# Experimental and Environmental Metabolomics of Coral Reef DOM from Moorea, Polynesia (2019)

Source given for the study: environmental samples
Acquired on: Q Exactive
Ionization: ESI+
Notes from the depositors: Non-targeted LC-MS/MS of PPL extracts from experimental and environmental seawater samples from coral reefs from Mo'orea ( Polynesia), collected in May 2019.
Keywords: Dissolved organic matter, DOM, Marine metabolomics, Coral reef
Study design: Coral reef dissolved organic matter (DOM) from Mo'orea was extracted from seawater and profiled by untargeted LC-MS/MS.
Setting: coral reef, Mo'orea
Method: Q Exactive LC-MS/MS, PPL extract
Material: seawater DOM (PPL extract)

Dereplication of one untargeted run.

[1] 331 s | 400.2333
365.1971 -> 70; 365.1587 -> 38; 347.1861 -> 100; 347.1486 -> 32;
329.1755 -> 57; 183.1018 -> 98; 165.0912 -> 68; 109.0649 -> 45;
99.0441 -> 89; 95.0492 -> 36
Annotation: Ion C20H34NO7+, likely [M+NH4]+ of C20H30O7; structure open.
Assigned peaks: 365.1971 C20H29O6+ | 347.1861 C20H27O5+ | 329.1755 C20H25O4+ | 183.1018 C10H15O3+ | 109.0649 C7H9O+ | 99.0441 C5H7O2+ | 95.0492 C6H7O+

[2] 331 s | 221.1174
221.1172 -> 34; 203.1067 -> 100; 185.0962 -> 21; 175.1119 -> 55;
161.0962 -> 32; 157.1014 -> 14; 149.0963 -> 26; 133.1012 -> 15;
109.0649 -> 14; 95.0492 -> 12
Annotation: Composition C13H17O3+; not identified further.
Assigned peaks: 221.1172 precursor | 203.1067 C13H15O2+ | 185.0962 C13H13O+ | 175.1119 C12H15O+ | 161.0962 C11H13O+ | 157.1014 C12H13+ | 109.0649 C7H9O+ | 95.0492 C6H7O+

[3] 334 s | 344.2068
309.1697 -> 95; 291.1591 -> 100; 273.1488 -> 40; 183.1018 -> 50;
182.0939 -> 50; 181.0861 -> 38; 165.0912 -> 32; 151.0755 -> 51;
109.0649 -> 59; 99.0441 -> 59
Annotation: Ion C17H30NO6+, likely [M+NH4]+ of C17H26O6; structure open.
Assigned peaks: 309.1697 C17H25O5+ | 291.1591 C17H23O4+ | 273.1488 C17H21O3+ | 183.1018 C10H15O3+ | 182.0939 C10H14O3+• | 181.0861 C10H13O3+ | 151.0755 C9H11O2+ | 109.0649 C7H9O+ | 99.0441 C5H7O2+

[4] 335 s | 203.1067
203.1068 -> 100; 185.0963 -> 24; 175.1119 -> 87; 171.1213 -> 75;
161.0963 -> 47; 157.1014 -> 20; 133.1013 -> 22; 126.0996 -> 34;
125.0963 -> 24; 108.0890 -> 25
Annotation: Composition C13H15O2+; not identified further.
Assigned peaks: 203.1068 precursor | 185.0963 C13H13O+ | 175.1119 C12H15O+ | 161.0963 C11H13O+ | 157.1014 C12H13+

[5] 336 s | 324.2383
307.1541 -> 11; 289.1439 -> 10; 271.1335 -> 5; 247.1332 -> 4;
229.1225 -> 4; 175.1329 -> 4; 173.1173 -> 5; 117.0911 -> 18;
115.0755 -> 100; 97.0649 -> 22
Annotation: Ion C15H34NO6+, likely [M+NH4]+ of C15H30O6; structure open.
Assigned peaks: 175.1329 C9H19O3+ | 173.1173 C9H17O3+ | 117.0911 C6H13O2+ | 115.0755 C6H11O2+ | 97.0649 C6H9O+

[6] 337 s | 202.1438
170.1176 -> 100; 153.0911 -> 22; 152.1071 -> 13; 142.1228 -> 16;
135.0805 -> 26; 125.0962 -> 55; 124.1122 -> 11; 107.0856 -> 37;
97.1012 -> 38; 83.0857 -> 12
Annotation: Composition C10H20NO3+; not identified further.
Assigned peaks: 170.1176 C9H16NO2+ | 153.0911 C9H13O2+ | 152.1071 C9H14NO+ | 142.1228 C8H16NO+ | 125.0962 C8H13O+ | 124.1122 C8H14N+ | 107.0856 C8H11+ | 97.1012 C7H13+ | 83.0857 C6H11+

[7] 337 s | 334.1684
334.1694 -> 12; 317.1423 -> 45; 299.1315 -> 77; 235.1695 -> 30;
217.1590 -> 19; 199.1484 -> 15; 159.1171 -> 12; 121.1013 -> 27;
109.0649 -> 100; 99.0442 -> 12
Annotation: Ion C15H28NO5S+, likely [M+NH4]+ of C15H24O5S; structure open.
Assigned peaks: 334.1694 precursor | 317.1423 C15H25O5S+ | 299.1315 C15H23O4S+ | 235.1695 C15H23O2+ | 159.1171 C12H15+ | 109.0649 C7H9O+ | 99.0442 C5H7O2+

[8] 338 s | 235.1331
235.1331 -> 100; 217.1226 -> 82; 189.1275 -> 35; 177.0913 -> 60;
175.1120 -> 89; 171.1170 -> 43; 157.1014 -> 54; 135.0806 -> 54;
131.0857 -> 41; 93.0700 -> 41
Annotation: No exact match. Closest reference: artemisinin, CC1CCC2C(C)C(=O)OC3OC4(C)CCC1C32OO4 ([M+H-H2O]+ 265.1434), shifted by -30.0106 (-CH2O). That gives C14H19O3+. Treat the relationship as a lead only.
Assigned peaks: 235.1331 precursor | 217.1226 C14H17O2+ | 189.1275 C13H17O+ | 177.0913 C11H13O2+ | 175.1120 C12H15O+ | 171.1170 C13H15+ | 157.1014 C12H13+ | 131.0857 C10H11+ | 93.0700 C7H9+

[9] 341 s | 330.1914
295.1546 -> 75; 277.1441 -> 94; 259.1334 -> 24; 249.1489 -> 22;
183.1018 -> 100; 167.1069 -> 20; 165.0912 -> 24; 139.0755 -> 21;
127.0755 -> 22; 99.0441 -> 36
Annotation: Ion C16H28NO6+, likely [M+NH4]+ of C16H24O6; structure open.
Assigned peaks: 295.1546 C16H23O5+ | 277.1441 C16H21O4+ | 259.1334 C16H19O3+ | 249.1489 C15H21O3+ | 183.1018 C10H15O3+ | 139.0755 C8H11O2+ | 127.0755 C7H11O2+ | 99.0441 C5H7O2+

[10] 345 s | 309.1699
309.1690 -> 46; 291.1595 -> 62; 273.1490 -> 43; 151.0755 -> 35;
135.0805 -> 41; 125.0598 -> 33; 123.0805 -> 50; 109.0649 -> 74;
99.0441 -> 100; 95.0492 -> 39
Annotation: Composition C17H25O5+; not identified further.
Assigned peaks: 309.1690 precursor | 291.1595 C17H23O4+ | 273.1490 C17H21O3+ | 151.0755 C9H11O2+ | 109.0649 C7H9O+ | 99.0441 C5H7O2+ | 95.0492 C6H7O+

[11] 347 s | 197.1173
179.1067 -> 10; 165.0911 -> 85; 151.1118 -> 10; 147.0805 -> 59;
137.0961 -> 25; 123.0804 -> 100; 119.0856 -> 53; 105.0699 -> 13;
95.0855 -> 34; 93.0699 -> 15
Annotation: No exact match. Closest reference: Methyl jasmonate, CCC=CCC1C(=O)CCC1CC(=O)OC ([M+H]+ 225.1485), shifted by -28.0313 (-C2H4). That gives C11H16O3 ([M+H]+). Treat the relationship as a lead only.
Assigned peaks: 179.1067 C11H15O2+ | 151.1118 C10H15O+ | 147.0805 C10H11O+ | 137.0961 C9H13O+ | 119.0856 C9H11+ | 105.0699 C8H9+ | 95.0855 C7H11+ | 93.0699 C7H9+

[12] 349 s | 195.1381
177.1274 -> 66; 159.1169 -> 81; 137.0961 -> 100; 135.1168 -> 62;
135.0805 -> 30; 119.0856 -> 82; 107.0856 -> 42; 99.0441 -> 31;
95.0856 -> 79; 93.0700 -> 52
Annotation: Composition C12H19O2+; not identified further.
Assigned peaks: 177.1274 C12H17O+ | 159.1169 C12H15+ | 137.0961 C9H13O+ | 135.1168 C10H15+ | 119.0856 C9H11+ | 107.0856 C8H11+ | 99.0441 C5H7O2+ | 95.0856 C7H11+ | 93.0700 C7H9+

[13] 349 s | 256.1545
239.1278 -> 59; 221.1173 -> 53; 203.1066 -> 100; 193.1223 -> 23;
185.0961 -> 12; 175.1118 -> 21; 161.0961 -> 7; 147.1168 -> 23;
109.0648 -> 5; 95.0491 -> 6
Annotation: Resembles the [M+NH4]+ spectrum of Ambrosic acid (C=C(C(=O)O)C1CC2(C)C(=O)CCC23OC1CC3C, m/z 282.1700); the precursor differs by -C2H2. Likely C13H18O4, observed as [M+NH4]+. Probably C2H2 fewer; the site is not known. The scaffold is a hypothesis.
Assigned peaks: 239.1278 C13H19O4+ | 221.1173 C13H17O3+ | 203.1066 C13H15O2+ | 193.1223 C12H17O2+ | 185.0961 C13H13O+ | 175.1118 C12H15O+ | 161.0961 C11H13O+ | 147.1168 C11H15+ | 109.0648 C7H9O+

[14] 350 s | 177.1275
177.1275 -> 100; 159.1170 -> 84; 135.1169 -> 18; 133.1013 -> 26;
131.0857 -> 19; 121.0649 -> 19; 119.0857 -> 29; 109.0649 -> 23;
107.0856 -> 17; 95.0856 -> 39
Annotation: Composition C12H17O+; not identified further.
Assigned peaks: 177.1275 precursor | 159.1170 C12H15+ | 135.1169 C10H15+ | 131.0857 C10H11+ | 121.0649 C8H9O+ | 119.0857 C9H11+ | 109.0649 C7H9O+ | 107.0856 C8H11+ | 95.0856 C7H11+

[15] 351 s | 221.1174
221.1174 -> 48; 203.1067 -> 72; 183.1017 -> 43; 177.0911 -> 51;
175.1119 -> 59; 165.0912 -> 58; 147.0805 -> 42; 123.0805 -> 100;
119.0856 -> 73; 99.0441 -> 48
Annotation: Composition C13H17O3+; not identified further.
Assigned peaks: 221.1174 precursor | 203.1067 C13H15O2+ | 183.1017 C10H15O3+ | 177.0911 C11H13O2+ | 175.1119 C12H15O+ | 147.0805 C10H11O+ | 119.0856 C9H11+ | 99.0441 C5H7O2+

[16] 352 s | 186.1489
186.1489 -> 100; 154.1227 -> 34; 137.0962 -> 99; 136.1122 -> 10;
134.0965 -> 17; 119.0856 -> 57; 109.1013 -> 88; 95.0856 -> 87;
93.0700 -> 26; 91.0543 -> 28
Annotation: Composition C10H20NO2+; not identified further.
Assigned peaks: 186.1489 precursor | 154.1227 C9H16NO+ | 137.0962 C9H13O+ | 136.1122 C9H14N+ | 134.0965 C9H12N+ | 119.0856 C9H11+ | 109.1013 C8H13+ | 95.0856 C7H11+ | 93.0700 C7H9+ | 91.0543 C7H7+

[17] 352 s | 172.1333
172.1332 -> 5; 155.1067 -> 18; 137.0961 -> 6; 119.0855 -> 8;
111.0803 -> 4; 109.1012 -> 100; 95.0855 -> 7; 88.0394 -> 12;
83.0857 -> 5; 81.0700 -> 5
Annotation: Ion C9H18NO2+, likely [M+NH4]+ of C9H14O2; structure open.
Assigned peaks: 172.1332 precursor | 155.1067 C9H15O2+ | 137.0961 C9H13O+ | 119.0855 C9H11+ | 111.0803 C7H11O+ | 109.1012 C8H13+ | 95.0855 C7H11+ | 83.0857 C6H11+ | 81.0700 C6H9+

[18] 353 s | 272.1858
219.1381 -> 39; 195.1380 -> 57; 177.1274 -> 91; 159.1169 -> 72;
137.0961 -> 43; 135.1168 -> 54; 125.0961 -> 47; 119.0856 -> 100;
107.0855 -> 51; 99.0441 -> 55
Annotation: Composition C14H26NO4+; not identified further.
Assigned peaks: 219.1381 C14H19O2+ | 195.1380 C12H19O2+ | 177.1274 C12H17O+ | 159.1169 C12H15+ | 137.0961 C9H13O+ | 135.1168 C10H15+ | 125.0961 C8H13O+ | 119.0856 C9H11+ | 107.0855 C8H11+ | 99.0441 C5H7O2+

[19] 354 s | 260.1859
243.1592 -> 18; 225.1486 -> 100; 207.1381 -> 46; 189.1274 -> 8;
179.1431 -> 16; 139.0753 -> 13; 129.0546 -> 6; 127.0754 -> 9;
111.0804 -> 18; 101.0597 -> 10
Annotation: Ion C13H26NO4+, likely [M+NH4]+ of C13H22O4; structure open.
Assigned peaks: 243.1592 C13H23O4+ | 225.1486 C13H21O3+ | 207.1381 C13H19O2+ | 189.1274 C13H17O+ | 179.1431 C12H19O+ | 139.0753 C8H11O2+ | 129.0546 C6H9O3+ | 127.0754 C7H11O2+ | 111.0804 C7H11O+ | 101.0597 C5H9O2+

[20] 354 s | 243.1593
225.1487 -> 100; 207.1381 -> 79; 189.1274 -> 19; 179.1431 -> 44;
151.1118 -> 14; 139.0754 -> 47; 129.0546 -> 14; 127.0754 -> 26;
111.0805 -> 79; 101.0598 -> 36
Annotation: Composition C13H23O4+; not identified further. May be an in-source fragment of 19.
Assigned peaks: 225.1487 C13H21O3+ | 207.1381 C13H19O2+ | 189.1274 C13H17O+ | 179.1431 C12H19O+ | 151.1118 C10H15O+ | 139.0754 C8H11O2+ | 129.0546 C6H9O3+ | 127.0754 C7H11O2+ | 111.0805 C7H11O+ | 101.0598 C5H9O2+

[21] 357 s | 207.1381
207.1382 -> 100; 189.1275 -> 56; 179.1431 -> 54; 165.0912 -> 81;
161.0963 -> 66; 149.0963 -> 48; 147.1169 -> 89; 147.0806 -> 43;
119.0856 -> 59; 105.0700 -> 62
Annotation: Composition C13H19O2+; not identified further. Co-elutes with 19, which gives this ion as a fragment: possibly formed in the source.
Assigned peaks: 207.1382 precursor | 189.1275 C13H17O+ | 179.1431 C12H19O+ | 161.0963 C11H13O+ | 147.1169 C11H15+ | 147.0806 C10H11O+ | 119.0856 C9H11+ | 105.0700 C8H9+

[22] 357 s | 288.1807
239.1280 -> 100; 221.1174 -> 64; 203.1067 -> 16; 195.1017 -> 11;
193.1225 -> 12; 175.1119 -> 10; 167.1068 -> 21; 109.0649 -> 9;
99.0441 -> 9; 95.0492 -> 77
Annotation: Composition C14H26NO5+; not identified further.
Assigned peaks: 239.1280 C13H19O4+ | 221.1174 C13H17O3+ | 203.1067 C13H15O2+ | 195.1017 C11H15O3+ | 193.1225 C12H17O2+ | 175.1119 C12H15O+ | 109.0649 C7H9O+ | 99.0441 C5H7O2+ | 95.0492 C6H7O+

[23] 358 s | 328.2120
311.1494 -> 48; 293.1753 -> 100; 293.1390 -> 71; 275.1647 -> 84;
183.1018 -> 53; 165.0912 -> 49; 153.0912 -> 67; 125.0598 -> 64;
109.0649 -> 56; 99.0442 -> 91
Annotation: Ion C17H30NO5+, likely [M+NH4]+ of C17H26O5; structure open.
Assigned peaks: 293.1753 C17H25O4+ | 275.1647 C17H23O3+ | 183.1018 C10H15O3+ | 153.0912 C9H13O2+ | 109.0649 C7H9O+ | 99.0442 C5H7O2+

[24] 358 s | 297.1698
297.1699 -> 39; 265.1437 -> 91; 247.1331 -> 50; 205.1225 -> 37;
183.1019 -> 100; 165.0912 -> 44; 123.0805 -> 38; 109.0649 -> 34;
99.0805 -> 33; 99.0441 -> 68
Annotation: Composition C16H25O5+; not identified further.
Assigned peaks: 297.1699 precursor | 265.1437 C15H21O4+ | 247.1331 C15H19O3+ | 205.1225 C13H17O2+ | 183.1019 C10H15O3+ | 109.0649 C7H9O+ | 99.0805 C6H11O+ | 99.0441 C5H7O2+

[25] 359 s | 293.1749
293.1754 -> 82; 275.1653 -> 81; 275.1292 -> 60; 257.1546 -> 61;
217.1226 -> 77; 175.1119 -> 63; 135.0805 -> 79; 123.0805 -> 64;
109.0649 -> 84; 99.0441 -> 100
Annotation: Composition C17H25O4+; not identified further.
Assigned peaks: 293.1754 precursor | 275.1653 C17H23O3+ | 257.1546 C17H21O2+ | 217.1226 C14H17O2+ | 175.1119 C12H15O+ | 109.0649 C7H9O+ | 99.0441 C5H7O2+

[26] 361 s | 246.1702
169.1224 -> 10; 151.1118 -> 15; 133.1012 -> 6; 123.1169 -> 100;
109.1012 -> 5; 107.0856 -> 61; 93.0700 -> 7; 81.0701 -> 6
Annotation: Composition C12H24NO4+; not identified further.
Assigned peaks: 169.1224 C10H17O2+ | 151.1118 C10H15O+ | 123.1169 C9H15+ | 109.1012 C8H13+ | 107.0856 C8H11+ | 93.0700 C7H9+ | 81.0701 C6H9+

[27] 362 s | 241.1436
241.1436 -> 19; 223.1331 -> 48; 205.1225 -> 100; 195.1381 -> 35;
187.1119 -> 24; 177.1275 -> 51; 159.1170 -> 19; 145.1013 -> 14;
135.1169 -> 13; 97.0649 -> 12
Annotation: Composition C13H21O4+; not identified further.
Assigned peaks: 241.1436 precursor | 223.1331 C13H19O3+ | 205.1225 C13H17O2+ | 195.1381 C12H19O2+ | 187.1119 C13H15O+ | 177.1275 C12H17O+ | 159.1170 C12H15+ | 145.1013 C11H13+ | 135.1169 C10H15+ | 97.0649 C6H9O+

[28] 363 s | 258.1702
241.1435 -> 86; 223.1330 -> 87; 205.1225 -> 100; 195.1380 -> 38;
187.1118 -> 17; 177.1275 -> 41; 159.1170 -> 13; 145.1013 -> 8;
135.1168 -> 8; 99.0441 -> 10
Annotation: Ion C13H24NO4+, likely [M+NH4]+ of C13H20O4; structure open.
Assigned peaks: 241.1435 C13H21O4+ | 223.1330 C13H19O3+ | 205.1225 C13H17O2+ | 195.1380 C12H19O2+ | 187.1118 C13H15O+ | 177.1275 C12H17O+ | 159.1170 C12H15+ | 145.1013 C11H13+ | 135.1168 C10H15+ | 99.0441 C5H7O2+

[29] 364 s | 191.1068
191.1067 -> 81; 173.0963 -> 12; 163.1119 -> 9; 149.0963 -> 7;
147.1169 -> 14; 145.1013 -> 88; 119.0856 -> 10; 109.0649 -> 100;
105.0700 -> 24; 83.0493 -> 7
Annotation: Composition C12H15O2+; not identified further.
Assigned peaks: 191.1067 precursor | 173.0963 C12H13O+ | 163.1119 C11H15O+ | 147.1169 C11H15+ | 145.1013 C11H13+ | 119.0856 C9H11+ | 109.0649 C7H9O+ | 105.0700 C8H9+ | 83.0493 C5H7O+

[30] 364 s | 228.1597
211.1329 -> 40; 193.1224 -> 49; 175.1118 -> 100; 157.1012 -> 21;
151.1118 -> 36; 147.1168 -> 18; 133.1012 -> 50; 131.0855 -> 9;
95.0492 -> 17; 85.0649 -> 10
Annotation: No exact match. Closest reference: Isolactarorufin, CC1(C)CC2C(C1)C(C)(O)C13CC1(COC3=O)C2O ([M+NH4]+ 284.1856), shifted by -56.0262 (-C3H4O). So [M+NH4]+ of C12H18O3. The formula is firmer than the structure.
Assigned peaks: 211.1329 C12H19O3+ | 193.1224 C12H17O2+ | 175.1118 C12H15O+ | 157.1012 C12H13+ | 147.1168 C11H15+ | 131.0855 C10H11+ | 95.0492 C6H7O+

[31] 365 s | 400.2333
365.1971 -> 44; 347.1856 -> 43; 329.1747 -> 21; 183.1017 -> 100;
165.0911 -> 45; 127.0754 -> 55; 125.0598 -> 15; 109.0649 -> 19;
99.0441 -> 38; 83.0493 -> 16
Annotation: Ion C20H34NO7+, likely [M+NH4]+ of C20H30O7; structure open.
Assigned peaks: 365.1971 C20H29O6+ | 347.1856 C20H27O5+ | 329.1747 C20H25O4+ | 183.1017 C10H15O3+ | 127.0754 C7H11O2+ | 109.0649 C7H9O+ | 99.0441 C5H7O2+ | 83.0493 C5H7O+

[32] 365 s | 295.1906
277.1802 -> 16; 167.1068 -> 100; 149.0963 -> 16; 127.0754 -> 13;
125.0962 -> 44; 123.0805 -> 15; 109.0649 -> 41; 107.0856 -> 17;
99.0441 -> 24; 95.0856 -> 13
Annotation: Ion C17H27O4+, likely [M+H]+ of C17H26O4; structure open.
Assigned peaks: 277.1802 C17H25O3+ | 127.0754 C7H11O2+ | 125.0962 C8H13O+ | 109.0649 C7H9O+ | 107.0856 C8H11+ | 99.0441 C5H7O2+ | 95.0856 C7H11+

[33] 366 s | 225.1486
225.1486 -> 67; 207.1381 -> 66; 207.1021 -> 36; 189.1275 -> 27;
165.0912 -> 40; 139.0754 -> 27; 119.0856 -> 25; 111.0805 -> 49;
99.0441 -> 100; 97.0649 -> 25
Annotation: Composition C13H21O3+; not identified further.
Assigned peaks: 225.1486 precursor | 207.1381 C13H19O2+ | 189.1275 C13H17O+ | 139.0754 C8H11O2+ | 119.0856 C9H11+ | 111.0805 C7H11O+ | 99.0441 C5H7O2+ | 97.0649 C6H9O+

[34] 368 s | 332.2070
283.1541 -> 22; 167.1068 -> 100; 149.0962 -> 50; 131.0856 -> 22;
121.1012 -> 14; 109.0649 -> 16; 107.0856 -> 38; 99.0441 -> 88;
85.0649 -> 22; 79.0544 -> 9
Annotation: Composition C16H30NO6+; not identified further.
Assigned peaks: 283.1541 C15H23O5+ | 131.0856 C10H11+ | 109.0649 C7H9O+ | 107.0856 C8H11+ | 99.0441 C5H7O2+ | 85.0649 C5H9O+ | 79.0544 C6H7+

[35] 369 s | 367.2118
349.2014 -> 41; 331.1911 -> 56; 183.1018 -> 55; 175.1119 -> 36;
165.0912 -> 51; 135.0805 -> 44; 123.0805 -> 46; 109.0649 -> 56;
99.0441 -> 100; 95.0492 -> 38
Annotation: Composition C20H31O6+; not identified further.
Assigned peaks: 349.2014 C20H29O5+ | 331.1911 C20H27O4+ | 183.1018 C10H15O3+ | 175.1119 C12H15O+ | 109.0649 C7H9O+ | 99.0441 C5H7O2+ | 95.0492 C6H7O+

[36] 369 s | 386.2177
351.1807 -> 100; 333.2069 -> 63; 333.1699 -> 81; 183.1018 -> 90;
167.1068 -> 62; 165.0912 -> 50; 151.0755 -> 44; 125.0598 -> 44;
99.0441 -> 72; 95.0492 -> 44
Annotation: Ion C19H32NO7+, likely [M+NH4]+ of C19H28O7; structure open.
Assigned peaks: 351.1807 C19H27O6+ | 333.1699 C19H25O5+ | 183.1018 C10H15O3+ | 151.0755 C9H11O2+ | 99.0441 C5H7O2+ | 95.0492 C6H7O+

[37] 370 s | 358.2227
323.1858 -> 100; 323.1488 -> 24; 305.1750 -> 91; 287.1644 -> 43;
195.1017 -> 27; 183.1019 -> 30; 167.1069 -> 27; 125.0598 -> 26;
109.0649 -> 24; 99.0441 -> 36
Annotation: Ion C18H32NO6+, likely [M+NH4]+ of C18H28O6; structure open.
Assigned peaks: 323.1858 C18H27O5+ | 305.1750 C18H25O4+ | 287.1644 C18H23O3+ | 195.1017 C11H15O3+ | 183.1019 C10H15O3+ | 109.0649 C7H9O+ | 99.0441 C5H7O2+

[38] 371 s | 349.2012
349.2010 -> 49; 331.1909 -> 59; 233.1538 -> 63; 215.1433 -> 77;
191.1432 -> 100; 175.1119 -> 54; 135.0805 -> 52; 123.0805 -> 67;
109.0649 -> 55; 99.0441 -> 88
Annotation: Composition C20H29O5+; not identified further.
Assigned peaks: 349.2010 precursor | 331.1909 C20H27O4+ | 233.1538 C15H21O2+ | 215.1433 C15H19O+ | 191.1432 C13H19O+ | 175.1119 C12H15O+ | 109.0649 C7H9O+ | 99.0441 C5H7O2+
